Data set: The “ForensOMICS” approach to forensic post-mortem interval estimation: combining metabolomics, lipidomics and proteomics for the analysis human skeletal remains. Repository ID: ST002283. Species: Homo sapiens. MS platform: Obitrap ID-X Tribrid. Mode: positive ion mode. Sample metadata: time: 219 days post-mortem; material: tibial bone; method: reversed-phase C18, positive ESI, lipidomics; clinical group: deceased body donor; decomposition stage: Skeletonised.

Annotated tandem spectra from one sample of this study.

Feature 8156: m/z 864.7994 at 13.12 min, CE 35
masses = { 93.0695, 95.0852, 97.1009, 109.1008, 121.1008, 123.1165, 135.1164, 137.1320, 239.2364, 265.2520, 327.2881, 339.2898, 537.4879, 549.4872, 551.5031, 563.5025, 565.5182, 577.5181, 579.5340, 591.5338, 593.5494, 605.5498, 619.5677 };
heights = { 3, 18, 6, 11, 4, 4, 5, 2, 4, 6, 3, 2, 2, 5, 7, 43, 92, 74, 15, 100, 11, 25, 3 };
assignment = ["", "C7H11+", "C7H13+", "C8H13+", "", "C9H15+", "C10H15+", "", "", "C18H33O+", "", "", "", "C35H65O4+", "C35H67O4+", "C36H67O4+", "C36H69O4+", "C37H69O4+", "C37H71O4+", "C38H71O4+", "C38H73O4+", "C39H73O4+", ""]
Identity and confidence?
[M+NH4]+ of TG 51:1, C54H102O6 (rule-based lipid annotation).

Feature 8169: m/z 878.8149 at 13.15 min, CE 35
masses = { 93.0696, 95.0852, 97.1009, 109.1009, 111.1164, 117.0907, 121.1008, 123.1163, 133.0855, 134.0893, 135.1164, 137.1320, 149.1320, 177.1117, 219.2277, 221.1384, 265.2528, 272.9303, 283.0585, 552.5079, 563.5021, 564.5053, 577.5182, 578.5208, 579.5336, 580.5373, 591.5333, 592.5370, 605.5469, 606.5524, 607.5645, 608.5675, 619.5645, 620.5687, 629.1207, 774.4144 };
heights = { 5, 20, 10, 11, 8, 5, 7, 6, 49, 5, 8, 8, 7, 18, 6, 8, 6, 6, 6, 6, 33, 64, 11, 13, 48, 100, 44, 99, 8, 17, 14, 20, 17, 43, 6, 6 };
assignment = ["C7H9+", "C7H11+", "C7H13+", "C8H13+", "C8H15+", "C6H13O2+", "C9H13+", "C9H15+", "", "", "C10H15+", "C10H17+", "C11H17+", "", "", "", "C18H33O+", "", "", "", "C36H67O4+", "", "C37H69O4+", "", "C37H71O4+", "", "C38H71O4+", "", "C39H73O4+", "", "C39H75O4+", "", "C40H75O4+", "", "", ""]
Best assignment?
Lipid: TG 52:1 (C55H104O6, [M+NH4]+). Sum composition; the individual chains are not resolved.

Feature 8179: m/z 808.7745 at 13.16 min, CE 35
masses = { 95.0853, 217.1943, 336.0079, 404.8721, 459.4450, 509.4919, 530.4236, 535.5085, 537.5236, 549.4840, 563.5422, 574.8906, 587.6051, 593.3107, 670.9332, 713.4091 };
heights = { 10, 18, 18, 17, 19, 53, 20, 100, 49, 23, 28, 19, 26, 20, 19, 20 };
assignment = ["C7H11+", "C16H25+", "", "", "", "C33H65O3+", "", "C35H67O3+", "C35H69O3+", "", "", "", "", "", "", ""]
Identity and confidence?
Ion formula probably C51H102NO5+.

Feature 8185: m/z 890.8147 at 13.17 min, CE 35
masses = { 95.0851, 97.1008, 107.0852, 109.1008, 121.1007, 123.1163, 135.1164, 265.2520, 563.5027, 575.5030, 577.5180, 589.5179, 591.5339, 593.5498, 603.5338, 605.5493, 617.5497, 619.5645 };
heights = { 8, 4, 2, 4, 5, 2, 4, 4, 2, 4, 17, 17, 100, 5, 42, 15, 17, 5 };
assignment = ["C7H11+", "", "", "C8H13+", "C9H13+", "", "", "C18H33O+", "", "", "C37H69O4+", "C38H69O4+", "C38H71O4+", "C38H73O4+", "C39H71O4+", "C39H73O4+", "C40H73O4+", "C40H75O4+"]
Annotation?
[M+NH4]+ of TG 53:2, C56H104O6 (rule-based lipid annotation). Only the total of carbons and double bonds is known.

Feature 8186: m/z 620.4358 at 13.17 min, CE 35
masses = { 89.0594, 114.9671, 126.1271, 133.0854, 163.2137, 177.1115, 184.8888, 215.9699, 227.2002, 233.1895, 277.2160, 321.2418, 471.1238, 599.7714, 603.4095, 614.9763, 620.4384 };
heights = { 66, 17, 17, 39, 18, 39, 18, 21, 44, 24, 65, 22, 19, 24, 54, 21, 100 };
assignment = ["C4H9O2+", "", "", "", "", "C8H17O4+", "", "", "C14H27O2+", "C16H25O+", "C18H29O2+", "C20H33O3+", "", "", "C32H59O10+ (NH3 lost)", "", "C32H62NO10+ (precursor)"]
Annotation?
The ion is C32H62NO10+. Confidence 0.97.

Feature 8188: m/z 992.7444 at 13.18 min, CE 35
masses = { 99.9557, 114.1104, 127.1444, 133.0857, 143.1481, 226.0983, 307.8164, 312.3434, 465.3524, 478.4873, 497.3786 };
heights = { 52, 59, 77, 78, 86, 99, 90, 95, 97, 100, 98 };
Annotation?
Unassigned.

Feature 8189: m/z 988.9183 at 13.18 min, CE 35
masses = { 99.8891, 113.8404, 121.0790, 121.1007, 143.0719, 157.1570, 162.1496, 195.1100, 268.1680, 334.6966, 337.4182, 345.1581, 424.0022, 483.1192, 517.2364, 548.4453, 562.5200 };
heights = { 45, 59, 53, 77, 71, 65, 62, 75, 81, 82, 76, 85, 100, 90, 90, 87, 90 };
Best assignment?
No confident match or formula.

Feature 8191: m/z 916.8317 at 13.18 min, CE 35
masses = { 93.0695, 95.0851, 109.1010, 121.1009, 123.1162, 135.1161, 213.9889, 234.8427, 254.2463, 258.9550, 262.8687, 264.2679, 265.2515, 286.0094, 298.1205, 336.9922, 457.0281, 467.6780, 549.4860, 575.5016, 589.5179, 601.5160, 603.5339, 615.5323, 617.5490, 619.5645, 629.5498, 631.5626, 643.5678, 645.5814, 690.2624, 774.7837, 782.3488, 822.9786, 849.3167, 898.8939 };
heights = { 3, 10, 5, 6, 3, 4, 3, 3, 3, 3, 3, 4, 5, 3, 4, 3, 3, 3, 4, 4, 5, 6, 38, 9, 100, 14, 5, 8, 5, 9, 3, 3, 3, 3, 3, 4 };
assignment = ["", "C7H11+", "C8H13+", "C9H13+", "", "C10H15+", "", "", "", "", "", "", "C18H33O+", "", "", "", "", "", "", "", "C38H69O4+", "C39H69O4+", "C39H71O4+", "C40H71O4+", "C40H73O4+", "C40H75O4+", "C41H73O4+", "C41H75O4+", "", "C42H77O4+", "", "", "", "", "", ""]
Best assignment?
Lipid: TG 55:3 (C58H106O6, [M+NH4]+). Only the total of carbons and double bonds is known.

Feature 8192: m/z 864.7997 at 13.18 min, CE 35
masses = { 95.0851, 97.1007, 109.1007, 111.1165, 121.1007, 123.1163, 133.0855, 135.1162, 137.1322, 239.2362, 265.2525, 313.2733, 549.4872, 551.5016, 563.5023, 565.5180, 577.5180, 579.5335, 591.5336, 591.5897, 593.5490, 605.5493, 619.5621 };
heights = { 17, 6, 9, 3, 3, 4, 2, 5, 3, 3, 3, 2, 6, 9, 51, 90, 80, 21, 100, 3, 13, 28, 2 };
assignment = ["C7H11+", "C7H13+", "C8H13+", "", "", "", "", "C10H15+", "", "", "", "", "C35H65O4+", "C35H67O4+", "C36H67O4+", "C36H69O4+", "C37H69O4+", "C37H71O4+", "C38H71O4+", "", "C38H73O4+", "C39H73O4+", ""]
Annotation?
triacylglycerol; TG 51:1; C54H102O6; [M+NH4]+.

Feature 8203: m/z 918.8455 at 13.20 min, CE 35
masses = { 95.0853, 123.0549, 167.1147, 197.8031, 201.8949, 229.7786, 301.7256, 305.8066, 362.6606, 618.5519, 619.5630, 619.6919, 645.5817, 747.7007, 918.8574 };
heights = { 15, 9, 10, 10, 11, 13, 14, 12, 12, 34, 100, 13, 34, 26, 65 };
assignment = ["C7H11+", "", "", "", "", "", "", "", "", "", "C40H75O4+", "", "C42H77O4+", "", ""]
What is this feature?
Ion formula probably C58H112NO6+.

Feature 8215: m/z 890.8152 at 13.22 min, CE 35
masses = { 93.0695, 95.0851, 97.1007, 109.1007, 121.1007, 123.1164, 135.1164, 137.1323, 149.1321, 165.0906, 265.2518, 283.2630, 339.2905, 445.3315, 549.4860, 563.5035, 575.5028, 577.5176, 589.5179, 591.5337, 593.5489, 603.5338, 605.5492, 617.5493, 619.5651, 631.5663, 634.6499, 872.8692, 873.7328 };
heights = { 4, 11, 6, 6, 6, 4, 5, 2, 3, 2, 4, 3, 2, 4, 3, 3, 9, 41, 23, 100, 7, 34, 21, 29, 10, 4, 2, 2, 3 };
assignment = ["", "C7H11+", "C7H13+", "C8H13+", "C9H13+", "", "C10H15+", "", "", "", "", "", "", "C28H45O4+", "", "", "C37H67O4+", "C37H69O4+", "C38H69O4+", "C38H71O4+", "C38H73O4+", "C39H71O4+", "C39H73O4+", "C40H73O4+", "C40H75O4+", "", "", "", ""]
What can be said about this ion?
triacylglycerol; TG 53:2; C56H104O6; [M+NH4]+.

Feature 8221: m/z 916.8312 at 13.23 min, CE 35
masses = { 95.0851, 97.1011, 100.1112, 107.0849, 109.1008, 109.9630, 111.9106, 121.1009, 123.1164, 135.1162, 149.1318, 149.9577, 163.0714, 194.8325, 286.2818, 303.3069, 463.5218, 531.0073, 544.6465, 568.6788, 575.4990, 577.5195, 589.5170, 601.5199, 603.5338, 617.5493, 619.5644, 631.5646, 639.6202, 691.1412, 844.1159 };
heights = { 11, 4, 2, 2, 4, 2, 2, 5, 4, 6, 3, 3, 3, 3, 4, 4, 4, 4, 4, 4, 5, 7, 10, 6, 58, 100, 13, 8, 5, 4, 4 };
assignment = ["C7H11+", "C7H13+", "", "", "C8H13+", "", "", "C9H13+", "", "C10H15+", "", "", "", "", "", "", "", "", "", "", "", "", "C38H69O4+", "", "C39H71O4+", "C40H73O4+", "C40H75O4+", "C41H75O4+", "", "", ""]
Annotation?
Lipid: TG 55:3 (C58H106O6, [M+NH4]+). Sum composition; the individual chains are not resolved.

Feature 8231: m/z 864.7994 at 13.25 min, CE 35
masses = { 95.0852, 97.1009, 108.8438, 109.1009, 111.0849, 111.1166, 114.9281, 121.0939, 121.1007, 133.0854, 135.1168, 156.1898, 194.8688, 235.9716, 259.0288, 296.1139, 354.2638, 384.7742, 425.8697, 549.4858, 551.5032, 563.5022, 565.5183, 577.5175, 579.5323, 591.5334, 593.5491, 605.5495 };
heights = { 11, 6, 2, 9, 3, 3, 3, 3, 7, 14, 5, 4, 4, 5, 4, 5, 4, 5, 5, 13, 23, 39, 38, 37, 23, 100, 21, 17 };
assignment = ["C7H11+", "C7H13+", "", "C8H13+", "", "", "", "", "C9H13+", "", "C10H15+", "", "", "", "", "", "C20H36NO4+", "", "", "C35H65O4+", "C35H67O4+", "C36H67O4+", "C36H69O4+", "C37H69O4+", "C37H71O4+", "C38H71O4+", "C38H73O4+", "C39H73O4+"]
Identity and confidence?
Lipid: TG 51:1 (C54H102O6, [M+NH4]+). Sum composition; the individual chains are not resolved.

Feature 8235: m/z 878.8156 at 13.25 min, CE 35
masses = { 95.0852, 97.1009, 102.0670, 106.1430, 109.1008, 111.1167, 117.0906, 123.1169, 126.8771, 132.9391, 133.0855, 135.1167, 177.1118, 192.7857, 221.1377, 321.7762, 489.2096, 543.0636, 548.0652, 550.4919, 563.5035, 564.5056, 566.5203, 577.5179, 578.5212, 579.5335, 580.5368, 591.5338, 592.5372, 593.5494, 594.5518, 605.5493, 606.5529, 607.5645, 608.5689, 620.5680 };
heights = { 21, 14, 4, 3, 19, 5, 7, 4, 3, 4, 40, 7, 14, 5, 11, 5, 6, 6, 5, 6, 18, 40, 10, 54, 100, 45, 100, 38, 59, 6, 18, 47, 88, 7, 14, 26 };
assignment = ["C7H11+", "C7H13+", "", "", "C8H13+", "C8H15+", "C6H13O2+", "", "", "", "", "C10H15+", "", "", "", "", "", "", "", "", "C36H67O4+", "", "", "C37H69O4+", "", "C37H71O4+", "", "C38H71O4+", "", "C38H73O4+", "", "C39H73O4+", "", "C39H75O4+", "", ""]
What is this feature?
Lipid: TG 52:1 (C55H104O6, [M+NH4]+).

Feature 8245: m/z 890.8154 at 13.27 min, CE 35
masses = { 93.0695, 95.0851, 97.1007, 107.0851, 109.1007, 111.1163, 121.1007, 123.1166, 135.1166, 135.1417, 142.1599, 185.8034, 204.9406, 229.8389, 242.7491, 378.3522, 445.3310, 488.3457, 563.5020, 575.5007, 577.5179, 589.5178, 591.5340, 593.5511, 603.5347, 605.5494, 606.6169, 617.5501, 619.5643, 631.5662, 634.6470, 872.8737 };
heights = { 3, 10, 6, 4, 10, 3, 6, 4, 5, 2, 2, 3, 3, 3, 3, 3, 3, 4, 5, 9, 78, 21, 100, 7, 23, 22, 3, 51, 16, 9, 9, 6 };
assignment = ["", "C7H11+", "C7H13+", "", "C8H13+", "", "C9H13+", "C9H15+", "C10H15+", "", "", "", "", "", "", "", "", "", "C36H67O4+", "C37H67O4+", "C37H69O4+", "C38H69O4+", "C38H71O4+", "", "C39H71O4+", "C39H73O4+", "", "C40H73O4+", "C40H75O4+", "C41H75O4+", "C42H84NO2+", ""]
What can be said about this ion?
Lipid: TG 53:2 (C56H104O6, [M+NH4]+).

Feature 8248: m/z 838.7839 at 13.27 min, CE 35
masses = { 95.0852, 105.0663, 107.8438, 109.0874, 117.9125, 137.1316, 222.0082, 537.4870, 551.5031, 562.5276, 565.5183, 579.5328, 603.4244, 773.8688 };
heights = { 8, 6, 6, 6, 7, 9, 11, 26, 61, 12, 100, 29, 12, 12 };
assignment = ["C7H11+", "", "", "", "", "C10H17+", "", "C34H65O4+", "C35H67O4+", "", "C36H69O4+", "C37H71O4+", "", ""]
Annotation?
[M+NH4]+ of TG 49:0, C52H100O6 (rule-based lipid annotation).

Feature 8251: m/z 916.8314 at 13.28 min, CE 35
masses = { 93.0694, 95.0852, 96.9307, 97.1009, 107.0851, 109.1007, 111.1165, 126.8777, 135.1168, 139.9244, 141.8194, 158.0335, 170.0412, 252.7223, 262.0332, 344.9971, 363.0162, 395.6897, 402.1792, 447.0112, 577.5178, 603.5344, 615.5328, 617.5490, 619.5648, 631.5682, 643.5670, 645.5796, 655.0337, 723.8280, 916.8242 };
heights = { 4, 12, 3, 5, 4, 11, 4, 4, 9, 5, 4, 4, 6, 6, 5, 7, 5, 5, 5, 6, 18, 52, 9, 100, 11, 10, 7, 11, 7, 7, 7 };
assignment = ["", "C7H11+", "", "C7H13+", "", "C8H13+", "C8H15+", "", "C10H15+", "", "", "", "", "", "", "", "", "", "", "", "C37H69O4+", "C39H71O4+", "C40H71O4+", "C40H73O4+", "C40H75O4+", "", "", "C42H77O4+", "", "", "C58H110NO6+ (precursor)"]
What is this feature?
Level 3: TG 55:3 | C58H106O6 | [M+NH4]+. Sum composition; the individual chains are not resolved.

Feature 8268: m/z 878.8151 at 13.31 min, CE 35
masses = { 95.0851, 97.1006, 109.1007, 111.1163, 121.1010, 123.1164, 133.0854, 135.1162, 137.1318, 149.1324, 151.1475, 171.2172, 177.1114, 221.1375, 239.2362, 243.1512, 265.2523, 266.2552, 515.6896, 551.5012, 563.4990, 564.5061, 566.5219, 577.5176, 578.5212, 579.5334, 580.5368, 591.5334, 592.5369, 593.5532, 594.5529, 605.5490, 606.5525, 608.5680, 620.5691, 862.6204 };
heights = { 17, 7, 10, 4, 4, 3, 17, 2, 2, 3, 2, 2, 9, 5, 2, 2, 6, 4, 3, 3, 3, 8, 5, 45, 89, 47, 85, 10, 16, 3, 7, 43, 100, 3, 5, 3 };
assignment = ["C7H11+", "C7H13+", "C8H13+", "C8H15+", "", "", "", "", "", "", "", "", "", "", "", "", "C18H33O+", "", "", "", "", "", "", "C37H69O4+", "", "C37H71O4+", "", "C38H71O4+", "", "", "", "C39H73O4+", "", "", "", ""]
Best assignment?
[M+NH4]+ of TG 52:1, C55H104O6 (rule-based lipid annotation).
